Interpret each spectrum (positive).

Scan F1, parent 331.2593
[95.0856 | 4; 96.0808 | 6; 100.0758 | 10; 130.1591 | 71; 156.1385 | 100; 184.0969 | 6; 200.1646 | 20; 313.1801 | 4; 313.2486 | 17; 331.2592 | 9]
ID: C17H35N2O4+; most likely C17H34N2O4 as [M+H]+. No structure assigned. It comes off at 8.8 min.
Assigned peaks: 95.0856 C7H11+ | 96.0808 C6H10N+ | 100.0758 C5H10NO+ | 130.1591 C8H20N+ | 156.1385 C9H18NO+ | 200.1646 C11H22NO2+ | 313.2486 C17H33N2O3+ (H2O lost) | 331.2592 C17H35N2O4+ (precursor)

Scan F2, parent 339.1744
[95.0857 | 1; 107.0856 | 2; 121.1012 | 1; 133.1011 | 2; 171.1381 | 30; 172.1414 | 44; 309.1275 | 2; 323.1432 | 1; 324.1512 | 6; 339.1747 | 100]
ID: No confident match or formula. It comes off at 8.9 min.

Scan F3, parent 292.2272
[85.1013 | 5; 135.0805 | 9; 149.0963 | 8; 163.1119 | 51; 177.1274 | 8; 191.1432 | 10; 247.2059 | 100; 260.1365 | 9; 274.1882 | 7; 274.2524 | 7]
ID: Composition C18H30NO2+; not identified further. It comes off at 9.0 min.
Assigned peaks: 85.1013 C6H13+ | 135.0805 C9H11O+ | 149.0963 C10H13O+ | 163.1119 C11H15O+ | 177.1274 C12H17O+ | 191.1432 C13H19O+ | 247.2059 C17H27O+ (CH3NO lost)

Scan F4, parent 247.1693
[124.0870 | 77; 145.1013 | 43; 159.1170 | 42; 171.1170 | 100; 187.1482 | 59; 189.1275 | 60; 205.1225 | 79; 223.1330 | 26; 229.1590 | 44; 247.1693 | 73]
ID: Composition C16H23O2+; not identified further. It comes off at 9.0 min.
Assigned peaks: 145.1013 C11H13+ | 159.1170 C12H15+ (C4H8O2 lost) | 171.1170 C13H15+ (C3H8O2 lost) | 187.1482 C14H19+ (C2H4O2 lost) | 189.1275 C13H17O+ (C3H6O lost) | 205.1225 C13H17O2+ (C3H6 lost) | 229.1590 C16H21O+ (H2O lost) | 247.1693 C16H23O2+ (precursor)

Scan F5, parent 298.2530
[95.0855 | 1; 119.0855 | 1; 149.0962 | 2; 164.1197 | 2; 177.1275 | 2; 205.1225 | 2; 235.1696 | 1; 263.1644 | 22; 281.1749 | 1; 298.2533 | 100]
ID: Unassigned. It comes off at 9.0 min.

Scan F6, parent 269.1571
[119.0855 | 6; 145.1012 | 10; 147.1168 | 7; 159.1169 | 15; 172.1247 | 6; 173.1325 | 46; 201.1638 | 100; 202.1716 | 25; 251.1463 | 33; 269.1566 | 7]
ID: Tentative composition C15H25O2S+. It comes off at 9.1 min.
Assigned peaks: 119.0855 C9H11+ | 145.1012 C11H13+ | 147.1168 C11H15+ | 159.1169 C12H15+ | 173.1325 C13H17+ (C2H8O2S lost) | 201.1638 C15H21+ (H4O2S lost) | 202.1716 C15H22+• | 251.1463 C15H23OS+ (H2O lost) | 269.1566 C15H25O2S+ (precursor)

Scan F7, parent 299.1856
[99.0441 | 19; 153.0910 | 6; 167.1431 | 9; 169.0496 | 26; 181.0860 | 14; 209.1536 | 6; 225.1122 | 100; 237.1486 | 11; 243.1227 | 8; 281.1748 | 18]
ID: Composition C16H27O5+; not identified further. It comes off at 9.2 min.
Assigned peaks: 99.0441 C5H7O2+ | 153.0910 C9H13O2+ | 167.1431 C11H19O+ | 169.0496 C8H9O4+ | 181.0860 C10H13O3+ | 209.1536 C13H21O2+ (C3H6O3 lost) | 225.1122 C12H17O4+ (C4H10O lost) | 237.1486 C14H21O3+ (C2H6O2 lost) | 243.1227 C12H19O5+ (C4H8 lost) | 281.1748 C16H25O4+ (H2O lost)

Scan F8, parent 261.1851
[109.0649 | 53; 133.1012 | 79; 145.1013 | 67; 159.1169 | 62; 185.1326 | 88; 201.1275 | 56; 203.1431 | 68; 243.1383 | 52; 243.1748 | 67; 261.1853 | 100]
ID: Composition C17H25O2+; not identified further. It comes off at 9.3 min.
Assigned peaks: 109.0649 C7H9O+ | 133.1012 C10H13+ | 145.1013 C11H13+ | 159.1169 C12H15+ | 185.1326 C14H17+ (C3H8O2 lost) | 201.1275 C14H17O+ (C3H8O lost) | 203.1431 C14H19O+ (C3H6O lost) | 243.1748 C17H23O+ (H2O lost) | 261.1853 C17H25O2+ (precursor)

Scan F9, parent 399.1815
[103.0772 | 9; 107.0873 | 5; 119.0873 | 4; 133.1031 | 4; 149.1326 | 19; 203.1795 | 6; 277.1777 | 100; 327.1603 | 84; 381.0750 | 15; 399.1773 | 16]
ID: No annotation. It comes off at 9.4 min.

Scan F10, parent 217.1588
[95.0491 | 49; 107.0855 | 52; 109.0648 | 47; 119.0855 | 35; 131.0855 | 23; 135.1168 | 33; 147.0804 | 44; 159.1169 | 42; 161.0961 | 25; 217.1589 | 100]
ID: Composition C15H21O+; not identified further. It comes off at 9.4 min.
Assigned peaks: 95.0491 C6H7O+ | 107.0855 C8H11+ | 109.0648 C7H9O+ | 119.0855 C9H11+ (C6H10O lost) | 131.0855 C10H11+ (C5H10O lost) | 135.1168 C10H15+ (C5H6O lost) | 147.0804 C10H11O+ (C5H10 lost) | 159.1169 C12H15+ (C3H6O lost) | 161.0961 C11H13O+ (C4H8 lost) | 217.1589 C15H21O+ (precursor)

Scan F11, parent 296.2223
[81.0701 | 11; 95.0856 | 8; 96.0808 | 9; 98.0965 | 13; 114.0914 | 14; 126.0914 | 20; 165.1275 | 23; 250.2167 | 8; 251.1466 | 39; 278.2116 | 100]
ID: Composition C17H30NO3+; not identified further. It comes off at 9.4 min.
Assigned peaks: 81.0701 C6H9+ | 95.0856 C7H11+ | 96.0808 C6H10N+ | 98.0965 C6H12N+ | 114.0914 C6H12NO+ | 126.0914 C7H12NO+ | 165.1275 C11H17O+ | 250.2167 C16H28NO+ (CH2O2 lost) | 278.2116 C17H28NO2+ (H2O lost)

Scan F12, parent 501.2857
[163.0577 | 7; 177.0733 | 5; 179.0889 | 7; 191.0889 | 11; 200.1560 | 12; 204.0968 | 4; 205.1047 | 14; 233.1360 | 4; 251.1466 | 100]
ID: Unassigned. It comes off at 9.4 min.

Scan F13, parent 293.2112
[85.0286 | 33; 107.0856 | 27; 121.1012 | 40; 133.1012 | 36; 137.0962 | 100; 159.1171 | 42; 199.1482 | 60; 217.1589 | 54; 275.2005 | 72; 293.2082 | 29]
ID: Composition C18H29O3+; not identified further. It comes off at 9.5 min.
Assigned peaks: 85.0286 C4H5O2+ | 107.0856 C8H11+ | 133.1012 C10H13+ | 137.0962 C9H13O+ | 159.1171 C12H15+ | 199.1482 C15H19+ (C3H10O3 lost) | 217.1589 C15H21O+ (C3H8O2 lost) | 275.2005 C18H27O2+ (H2O lost) | 293.2082 C18H29O3+ (precursor)

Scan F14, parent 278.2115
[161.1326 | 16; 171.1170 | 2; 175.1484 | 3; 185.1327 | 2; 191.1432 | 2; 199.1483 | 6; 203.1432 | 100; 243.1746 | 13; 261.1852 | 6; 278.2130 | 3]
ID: Composition C17H28NO2+; not identified further. It comes off at 9.5 min.
Assigned peaks: 161.1326 C12H17+ | 199.1483 C15H19+ (C2H9NO2 lost) | 203.1432 C14H19O+ (C3H9NO lost) | 243.1746 C17H23O+ (H2O + NH3 lost) | 261.1852 C17H25O2+ (NH3 lost) | 278.2130 C17H28NO2+ (precursor)

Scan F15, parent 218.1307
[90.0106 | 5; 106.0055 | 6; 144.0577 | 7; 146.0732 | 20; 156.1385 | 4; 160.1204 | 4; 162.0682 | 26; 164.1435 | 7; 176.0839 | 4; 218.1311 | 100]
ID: C11H21ClNO+; most likely C11H20ClNO as [M+H]+. No structure assigned. It comes off at 9.5 min.
Structure candidates for C11H20ClNO [M+H]+, most likely first: 0.17 CCCCN(C=C(Cl)C=O)CCCC (in silico) | 0.83 something else
Assigned peaks: 90.0106 C3H5ClN+ | 106.0055 C3H5ClNO+ | 144.0577 C7H11ClN+ (C4H10O lost) | 146.0732 C7H13ClN+ (C4H8O lost) | 156.1385 C9H18NO+ (C2H3Cl lost) | 162.0682 C7H13ClNO+ (C4H8 lost) | 164.1435 C11H18N+ (H3ClO lost) | 176.0839 C8H15ClNO+ (C3H6 lost) | 218.1311 C11H21ClNO+ (precursor)

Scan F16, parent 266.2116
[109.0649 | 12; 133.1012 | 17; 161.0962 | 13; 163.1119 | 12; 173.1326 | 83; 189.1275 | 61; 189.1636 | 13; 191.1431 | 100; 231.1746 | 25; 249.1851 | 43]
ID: Composition C16H28NO2+; not identified further. It comes off at 9.5 min.
Assigned peaks: 109.0649 C7H9O+ | 133.1012 C10H13+ | 163.1119 C11H15O+ | 173.1326 C13H17+ (C3H11NO2 lost) | 189.1275 C13H17O+ (C3H11NO lost) | 189.1636 C14H21+ (C2H7NO2 lost) | 191.1431 C13H19O+ (C3H9NO lost) | 231.1746 C16H23O+ (H2O + NH3 lost) | 249.1851 C16H25O2+ (NH3 lost)

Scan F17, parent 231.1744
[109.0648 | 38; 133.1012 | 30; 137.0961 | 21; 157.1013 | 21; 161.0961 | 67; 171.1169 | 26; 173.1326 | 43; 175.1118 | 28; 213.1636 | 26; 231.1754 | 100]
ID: Composition C16H23O+; not identified further. It comes off at 9.7 min.
Assigned peaks: 109.0648 C7H9O+ | 133.1012 C10H13+ (C6H10O lost) | 137.0961 C9H13O+ (C7H10 lost) | 157.1013 C12H13+ (C4H10O lost) | 161.0961 C11H13O+ (C5H10 lost) | 171.1169 C13H15+ (C3H8O lost) | 173.1326 C13H17+ (C3H6O lost) | 175.1118 C12H15O+ (C4H8 lost) | 213.1636 C16H21+ (H2O lost) | 231.1754 C16H23O+ (precursor)

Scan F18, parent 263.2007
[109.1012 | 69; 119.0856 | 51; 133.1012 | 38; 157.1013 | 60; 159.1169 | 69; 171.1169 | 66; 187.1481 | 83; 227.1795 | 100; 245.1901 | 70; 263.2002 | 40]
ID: Composition C17H27O2+; not identified further. It comes off at 9.7 min.
Assigned peaks: 109.1012 C8H13+ | 119.0856 C9H11+ | 133.1012 C10H13+ | 159.1169 C12H15+ | 187.1481 C14H19+ (C3H8O2 lost) | 227.1795 C17H23+ (2 H2O lost) | 245.1901 C17H25O+ (H2O lost) | 263.2002 C17H27O2+ (precursor)

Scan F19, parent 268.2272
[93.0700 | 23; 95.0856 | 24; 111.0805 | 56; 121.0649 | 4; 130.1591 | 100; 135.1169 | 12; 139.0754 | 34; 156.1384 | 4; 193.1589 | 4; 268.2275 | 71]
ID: Composition C16H30NO2+; not identified further. It comes off at 9.8 min.
Assigned peaks: 93.0700 C7H9+ | 95.0856 C7H11+ | 111.0805 C7H11O+ | 130.1591 C8H20N+ | 135.1169 C10H15+ | 139.0754 C8H11O2+ | 156.1384 C9H18NO+ | 268.2275 C16H30NO2+ (precursor)

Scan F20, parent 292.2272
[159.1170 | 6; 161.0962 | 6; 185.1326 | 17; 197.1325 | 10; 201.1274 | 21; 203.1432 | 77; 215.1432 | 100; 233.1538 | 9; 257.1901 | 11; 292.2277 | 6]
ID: C18H30NO2+; most likely C18H26O2 as [M+NH4]+. No structure assigned. It comes off at 9.9 min.
Assigned peaks: 159.1170 C12H15+ | 161.0962 C11H13O+ | 197.1325 C15H17+ (C3H13NO2 lost) | 203.1432 C14H19O+ (C4H11NO lost) | 215.1432 C15H19O+ (C3H11NO lost) | 233.1538 C15H21O2+ (C3H9N lost) | 257.1901 C18H25O+ (H2O + NH3 lost) | 292.2277 C18H30NO2+ (precursor)

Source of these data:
Source given for the study: environmental samples
Instrument: Q Exactive
Study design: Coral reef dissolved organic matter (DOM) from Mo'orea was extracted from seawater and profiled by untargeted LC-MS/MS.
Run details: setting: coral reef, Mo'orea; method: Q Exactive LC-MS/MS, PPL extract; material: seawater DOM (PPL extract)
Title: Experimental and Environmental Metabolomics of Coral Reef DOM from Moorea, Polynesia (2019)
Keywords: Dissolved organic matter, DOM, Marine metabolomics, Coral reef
